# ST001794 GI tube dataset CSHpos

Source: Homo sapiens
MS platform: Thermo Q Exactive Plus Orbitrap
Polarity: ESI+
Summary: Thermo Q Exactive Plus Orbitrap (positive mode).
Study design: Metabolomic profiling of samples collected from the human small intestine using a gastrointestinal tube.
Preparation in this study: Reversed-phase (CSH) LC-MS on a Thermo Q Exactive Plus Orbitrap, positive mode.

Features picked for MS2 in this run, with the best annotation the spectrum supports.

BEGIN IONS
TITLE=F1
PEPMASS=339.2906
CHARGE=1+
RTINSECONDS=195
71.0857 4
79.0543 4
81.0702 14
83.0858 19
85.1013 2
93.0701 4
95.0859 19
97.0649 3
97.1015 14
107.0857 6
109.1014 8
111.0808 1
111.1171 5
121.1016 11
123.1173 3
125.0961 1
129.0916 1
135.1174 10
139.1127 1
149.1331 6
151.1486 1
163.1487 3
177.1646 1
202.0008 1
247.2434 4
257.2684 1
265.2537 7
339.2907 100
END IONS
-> The ion is C21H39O3+. May be an in-source fragment. Confidence 1.00.
Peak formulas, by exact mass: m/z 71.0857 C5H11+; m/z 79.0543 C6H7+; m/z 81.0702 C6H9+; m/z 83.0858 C6H11+; m/z 85.1013 C6H13+; m/z 93.0701 C7H9+; m/z 95.0859 C7H11+; m/z 97.0649 C6H9O+; m/z 97.1015 C7H13+; m/z 107.0857 C8H11+; m/z 109.1014 C8H13+; m/z 111.0808 C7H11O+; m/z 111.1171 C8H15+; m/z 121.1016 C9H13+; m/z 123.1173 C9H15+; m/z 125.0961 C8H13O+; m/z 129.0916 C7H13O2+; m/z 135.1174 C10H15+; m/z 139.1127 C9H15O+; m/z 149.1331 C11H17+; m/z 151.1486 C11H19+; m/z 163.1487 C12H19+; m/z 177.1646 C13H21+; m/z 247.2434 C18H31+; m/z 265.2537 C18H33O+; m/z 339.2907 C21H39O3+ (precursor)

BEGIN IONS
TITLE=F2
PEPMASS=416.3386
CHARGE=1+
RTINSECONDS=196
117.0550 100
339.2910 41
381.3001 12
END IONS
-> Tentative composition C23H46NO5+.
Peak formulas, by exact mass: m/z 117.0550 C5H9O3+; m/z 339.2910 C21H39O3+

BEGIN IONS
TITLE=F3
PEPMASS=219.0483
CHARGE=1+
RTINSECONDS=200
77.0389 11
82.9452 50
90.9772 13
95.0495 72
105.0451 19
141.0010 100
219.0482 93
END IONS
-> C12H10O2S, seen as [M+H]+; assigned to Diphenylsulfone, O=S(=O)(c1ccccc1)c1ccccc1. Confidence 0.91.
Peak formulas, by exact mass: m/z 77.0389 C6H5+ phenyl; m/z 95.0495 C6H7O+; m/z 141.0010 C6H5O2S+; m/z 219.0482 C12H11O2S+ (precursor)
Chance of each structure for C12H10O2S [M+H]+: Diphenylsulfone, O=S(=O)(c1ccccc1)c1ccccc1: 91%; none of these: 9%

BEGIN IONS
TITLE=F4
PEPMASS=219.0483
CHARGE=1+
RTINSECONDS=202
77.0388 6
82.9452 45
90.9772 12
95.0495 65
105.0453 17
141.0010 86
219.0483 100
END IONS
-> C12H10O2S, seen as [M+H]+; assigned to Diphenylsulfone, O=S(=O)(c1ccccc1)c1ccccc1. Confidence 0.91.
Peak formulas, by exact mass: m/z 77.0388 C6H5+ phenyl; m/z 95.0495 C6H7O+; m/z 141.0010 C6H5O2S+; m/z 219.0483 C12H11O2S+ (precursor)
Chance of each structure for C12H10O2S [M+H]+: Diphenylsulfone, O=S(=O)(c1ccccc1)c1ccccc1: 91%; none of these: 9%

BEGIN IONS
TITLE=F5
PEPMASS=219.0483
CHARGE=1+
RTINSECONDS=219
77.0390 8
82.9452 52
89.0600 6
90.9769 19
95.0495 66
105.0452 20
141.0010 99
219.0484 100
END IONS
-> C12H10O2S, seen as [M+H]+; assigned to Diphenylsulfone, O=S(=O)(c1ccccc1)c1ccccc1. Class: Benzene and substituted derivatives. Confidence 0.91.
Peak formulas, by exact mass: m/z 77.0390 C6H5+ phenyl; m/z 95.0495 C6H7O+; m/z 141.0010 C6H5O2S+; m/z 219.0484 C12H11O2S+ (precursor)
Chance of each structure for C12H10O2S [M+H]+: Diphenylsulfone, O=S(=O)(c1ccccc1)c1ccccc1: 91%; none of these: 9%

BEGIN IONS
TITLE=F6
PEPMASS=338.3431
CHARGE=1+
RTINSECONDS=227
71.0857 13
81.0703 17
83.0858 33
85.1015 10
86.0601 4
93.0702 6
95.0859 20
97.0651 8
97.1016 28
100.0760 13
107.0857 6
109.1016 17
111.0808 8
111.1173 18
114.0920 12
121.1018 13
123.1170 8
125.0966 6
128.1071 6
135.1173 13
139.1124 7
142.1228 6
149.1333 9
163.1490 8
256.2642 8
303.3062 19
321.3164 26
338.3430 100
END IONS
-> The ion is C22H44NO+. May be an in-source fragment. Confidence 1.00.
Peak formulas, by exact mass: m/z 71.0857 C5H11+; m/z 81.0703 C6H9+; m/z 83.0858 C6H11+; m/z 85.1015 C6H13+; m/z 86.0601 C4H8NO+; m/z 93.0702 C7H9+; m/z 95.0859 C7H11+; m/z 97.0651 C6H9O+; m/z 97.1016 C7H13+; m/z 100.0760 C5H10NO+; m/z 107.0857 C8H11+; m/z 109.1016 C8H13+; m/z 111.0808 C7H11O+; m/z 111.1173 C8H15+; m/z 114.0920 C6H12NO+; m/z 121.1018 C9H13+; m/z 123.1170 C9H15+; m/z 125.0966 C8H13O+; m/z 128.1071 C7H14NO+; m/z 135.1173 C10H15+; m/z 139.1124 C9H15O+; m/z 142.1228 C8H16NO+; m/z 149.1333 C11H17+; m/z 163.1490 C12H19+; m/z 256.2642 C16H34NO+; m/z 303.3062 C22H39+; m/z 321.3164 C22H41O+; m/z 338.3430 C22H44NO+ (precursor)

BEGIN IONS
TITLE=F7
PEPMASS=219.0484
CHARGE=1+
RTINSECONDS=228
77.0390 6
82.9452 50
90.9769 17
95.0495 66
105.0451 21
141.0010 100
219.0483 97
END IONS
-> C12H10O2S, seen as [M+H]+; assigned to Diphenylsulfone, O=S(=O)(c1ccccc1)c1ccccc1. Confidence 0.91.
Peak formulas, by exact mass: m/z 77.0390 C6H5+ phenyl; m/z 95.0495 C6H7O+; m/z 141.0010 C6H5O2S+; m/z 219.0483 C12H11O2S+ (precursor)
Chance of each structure for C12H10O2S [M+H]+: Diphenylsulfone, O=S(=O)(c1ccccc1)c1ccccc1: 91%; none of these: 9%

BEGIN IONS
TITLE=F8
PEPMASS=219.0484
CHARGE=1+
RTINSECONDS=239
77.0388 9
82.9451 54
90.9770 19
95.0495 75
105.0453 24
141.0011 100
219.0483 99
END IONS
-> C12H10O2S, seen as [M+H]+; assigned to Diphenylsulfone, O=S(=O)(c1ccccc1)c1ccccc1. Confidence 0.91.
Peak formulas, by exact mass: m/z 77.0388 C6H5+ phenyl; m/z 95.0495 C6H7O+; m/z 141.0011 C6H5O2S+; m/z 219.0483 C12H11O2S+ (precursor)
Chance of each structure for C12H10O2S [M+H]+: Diphenylsulfone, O=S(=O)(c1ccccc1)c1ccccc1: 91%; none of these: 9%

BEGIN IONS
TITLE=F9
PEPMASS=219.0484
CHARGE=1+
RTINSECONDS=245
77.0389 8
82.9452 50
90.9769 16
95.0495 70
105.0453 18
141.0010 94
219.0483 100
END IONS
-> C12H10O2S, seen as [M+H]+; assigned to Diphenylsulfone, O=S(=O)(c1ccccc1)c1ccccc1. Confidence 0.91.
Peak formulas, by exact mass: m/z 77.0389 C6H5+ phenyl; m/z 95.0495 C6H7O+; m/z 141.0010 C6H5O2S+; m/z 219.0483 C12H11O2S+ (precursor)
Chance of each structure for C12H10O2S [M+H]+: Diphenylsulfone, O=S(=O)(c1ccccc1)c1ccccc1: 91%; none of these: 9%

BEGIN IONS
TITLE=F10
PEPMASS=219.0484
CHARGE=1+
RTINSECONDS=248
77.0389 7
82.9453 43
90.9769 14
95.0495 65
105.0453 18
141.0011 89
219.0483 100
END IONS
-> C12H10O2S, seen as [M+H]+; assigned to Diphenylsulfone, O=S(=O)(c1ccccc1)c1ccccc1. Confidence 0.91.
Peak formulas, by exact mass: m/z 77.0389 C6H5+ phenyl; m/z 95.0495 C6H7O+; m/z 141.0011 C6H5O2S+; m/z 219.0483 C12H11O2S+ (precursor)
Chance of each structure for C12H10O2S [M+H]+: Diphenylsulfone, O=S(=O)(c1ccccc1)c1ccccc1: 91%; none of these: 9%

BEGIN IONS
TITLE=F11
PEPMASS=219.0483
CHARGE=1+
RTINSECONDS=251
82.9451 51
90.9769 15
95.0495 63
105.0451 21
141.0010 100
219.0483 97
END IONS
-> C12H10O2S, seen as [M+H]+; assigned to Diphenylsulfone, O=S(=O)(c1ccccc1)c1ccccc1. Confidence 0.91.
Peak formulas, by exact mass: m/z 95.0495 C6H7O+; m/z 141.0010 C6H5O2S+; m/z 219.0483 C12H11O2S+ (precursor)
Chance of each structure for C12H10O2S [M+H]+: Diphenylsulfone, O=S(=O)(c1ccccc1)c1ccccc1: 91%; none of these: 9%

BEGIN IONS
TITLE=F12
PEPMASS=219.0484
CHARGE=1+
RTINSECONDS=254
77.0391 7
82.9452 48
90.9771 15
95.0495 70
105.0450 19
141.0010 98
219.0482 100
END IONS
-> C12H10O2S, seen as [M+H]+; assigned to Diphenylsulfone, O=S(=O)(c1ccccc1)c1ccccc1. Confidence 0.91.
Peak formulas, by exact mass: m/z 77.0391 C6H5+ phenyl; m/z 95.0495 C6H7O+; m/z 141.0010 C6H5O2S+; m/z 219.0482 C12H11O2S+ (precursor)
Chance of each structure for C12H10O2S [M+H]+: Diphenylsulfone, O=S(=O)(c1ccccc1)c1ccccc1: 91%; none of these: 9%
